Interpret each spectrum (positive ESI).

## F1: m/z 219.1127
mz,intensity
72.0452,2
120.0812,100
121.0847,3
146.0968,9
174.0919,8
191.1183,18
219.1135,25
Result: Ion formula C12H15N2O2+; adduct and structure open. Likely class: Carboxylic acids and derivatives. Retention 7.7 min.
Peak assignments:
- 120.0812 C8H10N+ (loss of C4H5NO2)
- 146.0968 C10H12N+ (loss of C2H3NO2)
- 174.0919 C11H12NO+ (loss of CH3NO)
- 191.1183 C11H15N2O+ (loss of CO)
- 219.1135 C12H15N2O2+ (precursor)

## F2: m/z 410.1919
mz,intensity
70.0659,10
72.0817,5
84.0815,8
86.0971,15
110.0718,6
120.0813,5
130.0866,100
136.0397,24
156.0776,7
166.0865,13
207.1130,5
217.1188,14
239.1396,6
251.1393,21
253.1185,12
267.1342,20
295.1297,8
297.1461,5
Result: Likely formula C19H27N3O7 ([M+H]+, ion C19H28N3O7+). Retention 7.7 min.
Peak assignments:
- 70.0659 C4H8N+
- 72.0817 C4H10N+
- 84.0815 C5H10N+
- 86.0971 C5H12N+
- 110.0718 C5H8N3+
- 120.0813 C8H10N+
- 130.0866 C6H12NO2+
- 136.0397 C7H6NO2+
- 156.0776 C6H10N3O2+
- 166.0865 C9H12NO2+
- 207.1130 C11H15N2O2+
- 217.1188 C9H17N2O4+ (loss of C10H11NO3)
- 239.1396 C12H19N2O3+ (loss of C7H9NO4)
- 251.1393 C13H19N2O3+ (loss of C6H9NO4)
- 253.1185 C12H17N2O4+ (loss of C7H11NO3)
- 267.1342 C13H19N2O4+ (loss of C6H9NO3)
- 295.1297 C14H19N2O5+ (loss of C5H9NO2)
- 297.1461 C14H21N2O5+ (loss of C5H7NO2)

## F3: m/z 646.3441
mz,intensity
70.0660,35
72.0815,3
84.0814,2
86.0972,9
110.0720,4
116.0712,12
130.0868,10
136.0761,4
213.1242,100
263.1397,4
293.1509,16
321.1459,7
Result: Ion formula C32H48N5O9+; adduct and structure open. Retention 7.7 min.
Peak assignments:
- 70.0660 C4H8N+
- 86.0972 C5H12N+
- 116.0712 C5H10NO2+
- 130.0868 C6H12NO2+
- 136.0761 C8H10NO+
- 213.1242 C10H17N2O3+
- 293.1509 C15H21N2O4+
- 321.1459 C16H21N2O5+

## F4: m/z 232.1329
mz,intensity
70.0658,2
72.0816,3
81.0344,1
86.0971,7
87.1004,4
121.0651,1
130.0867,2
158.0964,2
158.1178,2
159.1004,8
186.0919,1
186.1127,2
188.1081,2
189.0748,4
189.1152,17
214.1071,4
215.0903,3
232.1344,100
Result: Ion formula C14H18NO2+; adduct and structure open. Retention 7.7 min.
Peak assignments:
- 70.0658 C4H8N+ (loss of C10H10O2)
- 72.0816 C4H10N+ (loss of C10H8O2)
- 81.0344 C5H5O+ (loss of C9H13NO)
- 86.0971 C5H12N+ (loss of C9H6O2)
- 121.0651 C8H9O+ (loss of C6H9NO)
- 130.0867 C6H12NO2+ (loss of C8H6)
- 158.0964 C11H12N+ (loss of C3H6O2)
- 186.0919 C12H12NO+ (loss of C2H6O)
- 188.1081 C12H14NO+ (loss of C2H4O)
- 189.1152 C12H15NO+•
- 232.1344 C14H18NO2+ (precursor)

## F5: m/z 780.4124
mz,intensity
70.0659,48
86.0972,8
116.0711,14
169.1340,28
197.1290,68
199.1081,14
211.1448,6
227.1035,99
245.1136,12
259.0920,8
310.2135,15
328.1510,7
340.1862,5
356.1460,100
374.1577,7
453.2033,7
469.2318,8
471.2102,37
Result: Likely formula C36H57N7O12 ([M+H]+, ion C36H58N7O12+). Likely class: Polypeptides. Retention 7.7 min.
Peak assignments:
- 70.0659 C4H8N+
- 86.0972 C5H12N+
- 116.0711 C5H10NO2+
- 169.1340 C9H17N2O+
- 197.1290 C10H17N2O2+
- 199.1081 C9H15N2O3+
- 211.1448 C11H19N2O2+
- 227.1035 C10H15N2O4+
- 245.1136 C10H17N2O5+
- 310.2135 C16H28N3O3+
- 328.1510 C14H22N3O6+
- 453.2033 C25H29N2O6+
- 469.2318 C21H33N4O8+
- 471.2102 C20H31N4O9+

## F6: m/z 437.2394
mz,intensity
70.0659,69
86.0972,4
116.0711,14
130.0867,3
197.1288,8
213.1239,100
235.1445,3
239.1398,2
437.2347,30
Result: Likely formula C21H32N4O6 ([M+H]+, ion C21H33N4O6+). Likely class: Polypeptides. Retention 7.7 min.
Peak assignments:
- 70.0659 C4H8N+
- 86.0972 C5H12N+
- 116.0711 C5H10NO2+
- 197.1288 C10H17N2O2+
- 213.1239 C10H17N2O3+
Structure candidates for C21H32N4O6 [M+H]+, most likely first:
- CCC(C)C(NC(=O)C1CCC(=O)N1)C(=O)N1CCCC1C(=O)N1CCCC1C(=O)O (in silico): 7%
- CC(C)CC(NC(=O)C1CCC(=O)N1)C(=O)N1CCCC1C(=O)N1CCCC1C(=O)O (in silico): 4%
- not listed: 89%

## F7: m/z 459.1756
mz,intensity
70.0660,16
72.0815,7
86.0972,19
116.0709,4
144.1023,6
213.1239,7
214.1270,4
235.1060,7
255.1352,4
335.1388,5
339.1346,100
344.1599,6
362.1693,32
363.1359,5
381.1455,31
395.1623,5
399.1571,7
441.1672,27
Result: Likely formula C23H26N2O8 ([M+H]+, ion C23H27N2O8+). Retention 7.7 min.
Peak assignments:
- 70.0660 C4H8N+
- 72.0815 C4H10N+
- 86.0972 C5H12N+
- 116.0709 C5H10NO2+
- 144.1023 C7H14NO2+
- 213.1239 C10H17N2O3+
- 255.1352 C12H19N2O4+
- 339.1346 C19H19N2O4+ (loss of C4H8O4)
- 363.1359 C21H19N2O4+ (loss of C2H8O4)
- 381.1455 C21H21N2O5+ (loss of C2H6O3)
- 395.1623 C22H23N2O5+ (loss of CH2O2 + H2O)
- 399.1571 C21H23N2O6+ (loss of C2H4O2)
- 441.1672 C23H25N2O7+ (loss of H2O)

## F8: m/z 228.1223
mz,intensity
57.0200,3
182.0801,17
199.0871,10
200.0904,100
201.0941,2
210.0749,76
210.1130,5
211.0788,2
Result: Unassigned. Retention 7.7 min.

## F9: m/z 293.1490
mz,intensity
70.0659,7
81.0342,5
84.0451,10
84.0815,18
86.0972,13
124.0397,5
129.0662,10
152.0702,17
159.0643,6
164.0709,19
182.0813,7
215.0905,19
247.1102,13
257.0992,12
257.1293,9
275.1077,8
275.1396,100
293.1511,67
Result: Ion formula probably C15H21N2O4+. Another ion of the same compound would help confirm this. Retention 7.7 min.
Peak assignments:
- 70.0659 C4H8N+
- 81.0342 C5H5O+
- 84.0451 C4H6NO+
- 84.0815 C5H10N+
- 86.0972 C5H12N+
- 124.0397 C6H6NO2+ (loss of C9H15NO2)
- 129.0662 C5H9N2O2+ (loss of C10H12O2)
- 164.0709 C9H10NO2+ (loss of C6H11NO2)
- 182.0813 C9H12NO3+ (loss of C6H9NO)
- 257.1293 C15H17N2O2+ (loss of 2 H2O)
- 275.1396 C15H19N2O3+ (loss of H2O)
- 293.1511 C15H21N2O4+ (precursor)

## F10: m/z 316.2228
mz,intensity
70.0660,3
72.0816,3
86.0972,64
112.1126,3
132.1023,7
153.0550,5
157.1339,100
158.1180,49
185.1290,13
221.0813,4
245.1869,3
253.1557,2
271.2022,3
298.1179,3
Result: Likely formula C15H29N3O4 ([M+H]+, ion C15H30N3O4+). Retention 7.7 min.
Peak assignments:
- 86.0972 C5H12N+
- 132.1023 C6H14NO2+ (loss of C9H16N2O2)
- 153.0550 C8H9O3+ (loss of C7H21N3O)
- 157.1339 C8H17N2O+ (loss of C7H13NO3)
- 158.1180 C8H16NO2+ (loss of C7H14N2O2)
- 185.1290 C9H17N2O2+ (loss of C6H13NO2)

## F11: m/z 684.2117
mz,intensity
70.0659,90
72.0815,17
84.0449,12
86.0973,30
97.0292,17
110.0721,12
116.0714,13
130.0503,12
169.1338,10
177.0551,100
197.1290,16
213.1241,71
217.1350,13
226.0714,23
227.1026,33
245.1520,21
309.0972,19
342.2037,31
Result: Ion C36H27FN9O5+; neutral C36H26FN9O5, RDBE 28; structure open. Retention 7.7 min.
Peak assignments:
- 70.0659 C4H8N+
- 72.0815 C4H10N+
- 84.0449 C4H6NO+
- 86.0973 C5H12N+
- 116.0714 C5H10NO2+
- 130.0503 C5H8NO3+
- 177.0551 C10H9O3+
- 309.0972 C22H12FN+•

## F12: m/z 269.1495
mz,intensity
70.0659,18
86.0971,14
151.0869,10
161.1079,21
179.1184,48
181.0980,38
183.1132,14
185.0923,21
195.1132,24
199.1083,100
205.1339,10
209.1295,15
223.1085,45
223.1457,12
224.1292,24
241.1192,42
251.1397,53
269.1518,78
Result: Ion formula probably C13H21N2O4+. Retention 7.7 min.
Peak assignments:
- 70.0659 C4H8N+ (loss of C9H13NO4)
- 86.0971 C5H12N+ (loss of C8H9NO4)
- 151.0869 C8H11N2O+ (loss of C5H10O3)
- 161.1079 C10H13N2+ (loss of C3H8O4)
- 179.1184 C10H15N2O+ (loss of C3H6O3)
- 181.0980 C9H13N2O2+ (loss of C4H8O2)
- 183.1132 C9H15N2O2+ (loss of C4H6O2)
- 185.0923 C8H13N2O3+ (loss of C5H8O)
- 195.1132 C10H15N2O2+ (loss of C3H6O2)
- 199.1083 C9H15N2O3+ (loss of C4H6O)
- 205.1339 C12H17N2O+ (loss of CH2O2 + H2O)
- 209.1295 C11H17N2O2+ (loss of C2H4O2)
- 223.1085 C11H15N2O3+ (loss of C2H6O)
- 223.1457 C12H19N2O2+ (loss of CH2O2)
- 224.1292 C12H18NO3+ (loss of CH3NO)
- 241.1192 C11H17N2O4+ (loss of C2H4)
- 251.1397 C13H19N2O3+ (loss of H2O)
- 269.1518 C13H21N2O4+ (precursor)

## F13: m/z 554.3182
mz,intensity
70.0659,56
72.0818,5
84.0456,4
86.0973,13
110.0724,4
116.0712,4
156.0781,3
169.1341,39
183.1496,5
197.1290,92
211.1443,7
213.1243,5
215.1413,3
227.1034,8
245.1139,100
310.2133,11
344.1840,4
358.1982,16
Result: Likely formula C26H43N5O8 ([M+H]+, ion C26H44N5O8+). Likely class: Polypeptides. Retention 7.7 min.
Peak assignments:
- 70.0659 C4H8N+
- 72.0818 C4H10N+
- 84.0456 C4H6NO+
- 86.0973 C5H12N+
- 110.0724 C5H8N3+
- 116.0712 C5H10NO2+
- 169.1341 C9H17N2O+
- 183.1496 C10H19N2O+
- 197.1290 C10H17N2O2+
- 211.1443 C11H19N2O2+
- 213.1243 C10H17N2O3+
- 227.1034 C10H15N2O4+
- 245.1139 C10H17N2O5+
- 310.2133 C16H28N3O3+
- 344.1840 C15H26N3O6+
- 358.1982 C16H28N3O6+ (loss of C10H16N2O2)

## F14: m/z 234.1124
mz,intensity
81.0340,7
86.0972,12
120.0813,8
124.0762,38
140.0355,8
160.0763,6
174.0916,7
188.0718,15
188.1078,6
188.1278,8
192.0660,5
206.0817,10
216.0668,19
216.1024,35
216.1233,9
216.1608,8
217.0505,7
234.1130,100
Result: Ion formula C13H16NO3+; adduct and structure open. Retention 7.8 min.
Peak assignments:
- 81.0340 C5H5O+ (loss of C8H11NO2)
- 86.0972 C5H12N+ (loss of C8H4O3)
- 120.0813 C8H10N+ (loss of C5H6O3)
- 124.0762 C7H10NO+ (loss of C6H6O2)
- 140.0355 C6H6NO3+ (loss of C7H10)
- 160.0763 C10H10NO+ (loss of C3H6O2)
- 174.0916 C11H12NO+ (loss of C2H4O2)
- 188.0718 C11H10NO2+ (loss of C2H6O)
- 188.1078 C12H14NO+ (loss of CH2O2)
- 192.0660 C10H10NO3+ (loss of C3H6)
- 206.0817 C11H12NO3+ (loss of C2H4)
- 216.1024 C13H14NO2+ (loss of H2O)
- 234.1130 C13H16NO3+ (precursor)

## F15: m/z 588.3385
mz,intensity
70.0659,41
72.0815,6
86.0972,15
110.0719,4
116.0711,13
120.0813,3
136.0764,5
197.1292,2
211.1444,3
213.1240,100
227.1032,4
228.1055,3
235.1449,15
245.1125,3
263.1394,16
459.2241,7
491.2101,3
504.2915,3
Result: Likely formula C30H45N5O7 ([M+H]+, ion C30H46N5O7+). Likely class: Polypeptides. Retention 7.7 min.
Peak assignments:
- 70.0659 C4H8N+
- 72.0815 C4H10N+
- 86.0972 C5H12N+
- 116.0711 C5H10NO2+
- 136.0764 C8H10NO+
- 213.1240 C10H17N2O3+
- 227.1032 C10H15N2O4+
- 235.1449 C13H19N2O2+
- 263.1394 C14H19N2O3+
Structure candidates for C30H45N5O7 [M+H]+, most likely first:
- CCC(C)C(NC(=O)C(NC(=O)C(N)Cc1ccc(O)cc1)C(C)C)C(=O)N1CCCC1C(=O)N1CCCC1C(=O)O (in silico): 14%
- CC(C)CC(NC(=O)C(NC(=O)C(N)Cc1ccc(O)cc1)C(C)C)C(=O)N1CCCC1C(=O)N1CCCC1C(=O)O (in silico): 7%
- not listed: 79%

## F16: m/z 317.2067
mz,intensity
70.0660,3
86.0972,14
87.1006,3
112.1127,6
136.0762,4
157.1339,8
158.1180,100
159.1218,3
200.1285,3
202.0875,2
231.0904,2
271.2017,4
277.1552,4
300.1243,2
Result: Likely formula C15H28N2O5 ([M+H]+, ion C15H29N2O5+). Likely class: Carboxylic acids and derivatives. Retention 7.8 min.
Peak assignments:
- 86.0972 C5H12N+
- 112.1127 C7H14N+
- 157.1339 C8H17N2O+ (loss of C7H12O4)
- 158.1180 C8H16NO2+ (loss of C7H13NO3)

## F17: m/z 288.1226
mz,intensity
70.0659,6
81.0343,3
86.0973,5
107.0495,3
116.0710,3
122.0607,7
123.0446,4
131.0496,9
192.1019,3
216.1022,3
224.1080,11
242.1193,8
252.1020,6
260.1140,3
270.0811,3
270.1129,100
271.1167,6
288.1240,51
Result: Likely formula C16H17NO4 ([M+H]+, ion C16H18NO4+). Retention 7.7 min.
Peak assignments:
- 70.0659 C4H8N+
- 86.0973 C5H12N+
- 122.0607 C7H8NO+ (loss of C9H10O3)
- 123.0446 C7H7O2+ (loss of C9H11NO2)
- 131.0496 C9H7O+ (loss of C7H11NO3)
- 224.1080 C15H14NO+ (loss of CH2O2 + H2O)
- 242.1193 C15H16NO2+ (loss of CH2O2)
- 270.1129 C16H16NO3+ (loss of H2O)
- 288.1240 C16H18NO4+ (precursor)

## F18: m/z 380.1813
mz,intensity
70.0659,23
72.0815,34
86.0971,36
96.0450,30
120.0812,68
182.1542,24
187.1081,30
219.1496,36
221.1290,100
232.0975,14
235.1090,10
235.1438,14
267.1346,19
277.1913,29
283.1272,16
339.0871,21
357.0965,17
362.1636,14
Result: Likely formula C18H25N3O6 ([M+H]+, ion C18H26N3O6+). Retention 7.7 min.
Peak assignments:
- 70.0659 C4H8N+
- 72.0815 C4H10N+
- 86.0971 C5H12N+
- 96.0450 C5H6NO+
- 120.0812 C8H10N+
- 182.1542 C11H20NO+ (loss of C7H6N2O5)
- 187.1081 C8H15N2O3+ (loss of C10H11NO3)
- 219.1496 C13H19N2O+ (loss of C5H7NO5)
- 221.1290 C12H17N2O2+ (loss of C6H9NO4)
- 232.0975 C13H14NO3+ (loss of C5H12N2O3)
- 235.1090 C12H15N2O3+ (loss of C6H11NO3)
- 267.1346 C13H19N2O4+ (loss of C5H7NO2)

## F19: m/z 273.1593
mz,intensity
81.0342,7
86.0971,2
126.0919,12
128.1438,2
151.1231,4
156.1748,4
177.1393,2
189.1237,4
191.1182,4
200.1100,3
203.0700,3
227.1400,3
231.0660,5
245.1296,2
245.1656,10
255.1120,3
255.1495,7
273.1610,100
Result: Ion formula C16H21N2O2+; adduct and structure open. Another ion of the same compound would help confirm this. Retention 7.7 min.
Peak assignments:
- 81.0342 C5H5O+ (loss of C11H16N2O)
- 86.0971 C5H12N+ (loss of C11H9NO2)
- 126.0919 C7H12NO+ (loss of C9H9NO)
- 151.1231 C9H15N2+ (loss of C7H6O2)
- 177.1393 C11H17N2+ (loss of C5H4O2)
- 191.1182 C11H15N2O+ (loss of C5H6O)
- 245.1296 C14H17N2O2+ (loss of C2H4)
- 245.1656 C15H21N2O+ (loss of CO)
- 255.1495 C16H19N2O+ (loss of H2O)
- 273.1610 C16H21N2O2+ (precursor)

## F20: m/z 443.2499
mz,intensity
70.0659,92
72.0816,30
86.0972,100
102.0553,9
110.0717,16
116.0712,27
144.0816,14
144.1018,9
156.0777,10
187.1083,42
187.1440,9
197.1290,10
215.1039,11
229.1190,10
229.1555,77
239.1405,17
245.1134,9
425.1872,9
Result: Likely formula C20H34N4O7 ([M+H]+, ion C20H35N4O7+). Retention 7.7 min.
Peak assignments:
- 70.0659 C4H8N+
- 72.0816 C4H10N+
- 86.0972 C5H12N+
- 102.0553 C4H8NO2+
- 110.0717 C5H8N3+
- 116.0712 C5H10NO2+
- 144.0816 C10H10N+
- 144.1018 C7H14NO2+
- 156.0777 C6H10N3O2+
- 187.1083 C8H15N2O3+
- 187.1440 C9H19N2O2+
- 197.1290 C10H17N2O2+
- 215.1039 C9H15N2O4+
- 229.1190 C10H17N2O4+
- 229.1555 C11H21N2O3+
- 239.1405 C12H19N2O3+
- 245.1134 C10H17N2O5+ (loss of C10H18N2O2)

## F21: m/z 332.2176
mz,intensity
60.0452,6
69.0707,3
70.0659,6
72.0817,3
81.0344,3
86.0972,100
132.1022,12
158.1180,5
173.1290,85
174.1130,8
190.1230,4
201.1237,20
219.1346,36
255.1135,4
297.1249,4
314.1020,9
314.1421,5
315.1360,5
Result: Likely formula C15H29N3O5 ([M+H]+, ion C15H30N3O5+). Retention 7.7 min.
Peak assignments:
- 60.0452 C2H6NO+
- 70.0659 C4H8N+
- 86.0972 C5H12N+
- 132.1022 C6H14NO2+
- 158.1180 C8H16NO2+ (loss of C7H14N2O3)
- 173.1290 C8H17N2O2+ (loss of C7H13NO3)
- 174.1130 C8H16NO3+ (loss of C7H14N2O2)
- 190.1230 C12H16NO+ (loss of C3H14N2O4)
- 201.1237 C9H17N2O3+ (loss of C6H13NO2)
- 219.1346 C9H19N2O4+ (loss of C6H11NO)

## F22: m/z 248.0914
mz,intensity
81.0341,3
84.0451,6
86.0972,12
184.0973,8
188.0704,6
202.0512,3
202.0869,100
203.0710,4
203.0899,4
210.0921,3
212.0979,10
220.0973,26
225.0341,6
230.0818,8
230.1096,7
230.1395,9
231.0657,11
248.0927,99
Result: Ion formula C13H14NO4+; adduct and structure open. Retention 7.8 min.
Peak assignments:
- 84.0451 C4H6NO+ (loss of C9H8O3)
- 202.0869 C12H12NO2+ (loss of CH2O2)
- 203.0710 C12H11O3+ (loss of CH3NO)
- 220.0973 C12H14NO3+ (loss of CO)
- 230.0818 C13H12NO3+ (loss of H2O)
- 231.0657 C13H11O4+ (loss of NH3)
- 248.0927 C13H14NO4+ (precursor)

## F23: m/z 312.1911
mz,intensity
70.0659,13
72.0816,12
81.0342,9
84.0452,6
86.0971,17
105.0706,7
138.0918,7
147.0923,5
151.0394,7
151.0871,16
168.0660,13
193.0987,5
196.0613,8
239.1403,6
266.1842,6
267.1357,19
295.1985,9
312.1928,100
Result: Ion formula probably C15H26N3O4+. Retention 7.7 min.
Peak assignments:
- 70.0659 C4H8N+
- 72.0816 C4H10N+
- 81.0342 C5H5O+
- 84.0452 C4H6NO+
- 86.0971 C5H12N+
- 105.0706 C8H9+
- 138.0918 C8H12NO+ (loss of C7H14N2O3)
- 147.0923 C9H11N2+ (loss of C6H15NO4)
- 151.0394 C8H7O3+ (loss of C7H19N3O)
- 151.0871 C8H11N2O+ (loss of C7H15NO3)
- 168.0660 C8H10NO3+ (loss of C7H16N2O)
- 193.0987 C10H13N2O2+ (loss of C5H13NO2)
- 196.0613 C9H10NO4+ (loss of C6H16N2)
- 239.1403 C12H19N2O3+ (loss of C3H7NO)
- 267.1357 C13H19N2O4+ (loss of C2H7N)
- 312.1928 C15H26N3O4+ (precursor)

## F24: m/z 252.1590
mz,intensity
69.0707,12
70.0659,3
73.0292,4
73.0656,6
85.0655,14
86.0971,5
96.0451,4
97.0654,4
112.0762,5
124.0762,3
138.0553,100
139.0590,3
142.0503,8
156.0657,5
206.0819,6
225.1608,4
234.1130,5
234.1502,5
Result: Likely formula C14H21NO3 ([M+H]+, ion C14H22NO3+). Retention 7.7 min.
Peak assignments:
- 69.0707 C5H9+ (loss of C9H13NO3)
- 73.0292 C3H5O2+ (loss of C11H17NO)
- 73.0656 C4H9O+ (loss of C10H13NO2)
- 85.0655 C5H9O+ (loss of C9H13NO2)
- 86.0971 C5H12N+ (loss of C9H10O3)
- 97.0654 C6H9O+ (loss of C8H13NO2)
- 112.0762 C6H10NO+ (loss of C8H12O2)
- 138.0553 C7H8NO2+ (loss of C7H14O)
- 142.0503 C6H8NO3+ (loss of C8H14)
- 156.0657 C7H10NO3+ (loss of C7H12)
- 234.1502 C14H20NO2+ (loss of H2O)

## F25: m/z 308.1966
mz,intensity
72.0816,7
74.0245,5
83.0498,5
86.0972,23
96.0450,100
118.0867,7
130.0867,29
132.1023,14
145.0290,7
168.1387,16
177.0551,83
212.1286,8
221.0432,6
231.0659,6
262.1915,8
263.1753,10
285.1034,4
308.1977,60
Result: Ion formula probably C16H26N3O3+. Retention 7.8 min.
Peak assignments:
- 72.0816 C4H10N+
- 74.0245 C2H4NO2+
- 83.0498 C5H7O+
- 86.0972 C5H12N+
- 96.0450 C5H6NO+
- 118.0867 C5H12NO2+ (loss of C11H14N2O)
- 130.0867 C6H12NO2+ (loss of C10H14N2O)
- 132.1023 C6H14NO2+ (loss of C10H12N2O)
- 145.0290 C9H5O2+ (loss of C7H21N3O)
- 168.1387 C10H18NO+ (loss of C6H8N2O2)
- 177.0551 C10H9O3+ (loss of C6H17N3)
- 212.1286 C11H18NO3+ (loss of C5H8N2)
- 308.1977 C16H26N3O3+ (precursor)

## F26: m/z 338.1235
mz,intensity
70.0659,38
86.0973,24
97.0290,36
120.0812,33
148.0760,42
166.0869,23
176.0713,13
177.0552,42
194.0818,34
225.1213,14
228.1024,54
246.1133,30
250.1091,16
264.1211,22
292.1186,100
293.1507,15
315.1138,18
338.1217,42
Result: Ion formula C16H20NO7+; adduct and structure open. Likely class: Carboxylic acids and derivatives. Retention 7.7 min.
Peak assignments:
- 70.0659 C4H8N+
- 86.0973 C5H12N+
- 97.0290 C5H5O2+
- 120.0812 C8H10N+
- 148.0760 C9H10NO+ (loss of C7H10O6)
- 166.0869 C9H12NO2+ (loss of C7H8O5)
- 176.0713 C10H10NO2+ (loss of C6H10O5)
- 177.0552 C10H9O3+ (loss of C6H11NO4)
- 194.0818 C10H12NO3+ (loss of C6H8O4)
- 228.1024 C14H14NO2+ (loss of C2H6O5)
- 246.1133 C14H16NO3+ (loss of C2H4O4)
- 250.1091 C13H16NO4+ (loss of C3H4O3)
- 292.1186 C15H18NO5+ (loss of CH2O2)
- 338.1217 C16H20NO7+ (precursor)

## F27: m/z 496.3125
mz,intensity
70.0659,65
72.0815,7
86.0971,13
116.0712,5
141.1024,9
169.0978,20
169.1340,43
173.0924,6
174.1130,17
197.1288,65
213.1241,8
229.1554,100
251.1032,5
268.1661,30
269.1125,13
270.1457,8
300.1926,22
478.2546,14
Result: Likely formula C24H41N5O6 ([M+H]+, ion C24H42N5O6+). Retention 7.7 min.
Peak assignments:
- 70.0659 C4H8N+
- 72.0815 C4H10N+
- 86.0971 C5H12N+
- 116.0712 C5H10NO2+
- 141.1024 C7H13N2O+
- 169.0978 C8H13N2O2+
- 169.1340 C9H17N2O+
- 173.0924 C7H13N2O3+
- 174.1130 C8H16NO3+
- 197.1288 C10H17N2O2+
- 213.1241 C10H17N2O3+
- 229.1554 C11H21N2O3+
- 251.1032 C12H15N2O4+
- 268.1661 C13H22N3O3+
- 269.1125 C10H15N5O4+•
- 270.1457 C12H20N3O4+
- 300.1926 C14H26N3O4+ (loss of C10H16N2O2)

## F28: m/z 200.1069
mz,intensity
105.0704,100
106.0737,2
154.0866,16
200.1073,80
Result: Ion formula C13H14NO+; adduct and structure open. Retention 7.7 min.
Peak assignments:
- 105.0704 C8H9+ (loss of C5H5NO)
- 200.1073 C13H14NO+ (precursor)
Structure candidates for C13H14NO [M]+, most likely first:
- 1-(2-phenylethyl)pyridin-1-ium-3-ol, Oc1ccc[n+](CCc2ccccc2)c1: 15%
- 1-[(3-methylphenyl)methyl]pyridin-1-ium-3-ol, Cc1cccc(C[n+]2cccc(O)c2)c1: 14%
- 1-[(2-methylphenyl)methyl]pyridin-1-ium-3-ol, Cc1ccccc1C[n+]1cccc(O)c1: 4%
- not listed: 67%

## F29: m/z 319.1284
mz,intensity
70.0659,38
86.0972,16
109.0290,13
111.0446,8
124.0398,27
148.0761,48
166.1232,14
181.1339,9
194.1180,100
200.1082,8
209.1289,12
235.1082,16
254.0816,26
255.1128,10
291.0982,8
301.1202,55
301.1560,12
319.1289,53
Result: Likely formula C16H18N2O5 ([M+H]+, ion C16H19N2O5+). Retention 7.8 min.
Peak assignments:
- 70.0659 C4H8N+
- 86.0972 C5H12N+
- 109.0290 C6H5O2+
- 111.0446 C6H7O2+
- 124.0398 C6H6NO2+ (loss of C10H13NO3)
- 148.0761 C9H10NO+ (loss of C7H9NO4)
- 166.1232 C10H16NO+ (loss of C6H3NO4)
- 194.1180 C11H16NO2+ (loss of C5H3NO3)
- 200.1082 C13H14NO+ (loss of C3H5NO4)
- 235.1082 C12H15N2O3+ (loss of C4H4O2)
- 254.0816 C15H12NO3+ (loss of CH7NO2)
- 291.0982 C14H15N2O5+ (loss of C2H4)
- 301.1202 C16H17N2O4+ (loss of H2O)
- 319.1289 C16H19N2O5+ (precursor)

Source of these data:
Source given for the study: cereal vinegar sediment (food)
Acquired on: Q Exactive HF-X
Study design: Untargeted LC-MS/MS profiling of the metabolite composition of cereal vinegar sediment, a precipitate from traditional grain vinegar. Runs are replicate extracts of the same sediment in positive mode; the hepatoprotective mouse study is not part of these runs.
Sample: material: cereal vinegar sediment; method: positive mode, HSS T3, Q Exactive HF-X; extract: 80% methanol
Title: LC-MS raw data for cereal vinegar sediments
Keywords: cereal vinegar sediment, LC-MS
MassIVE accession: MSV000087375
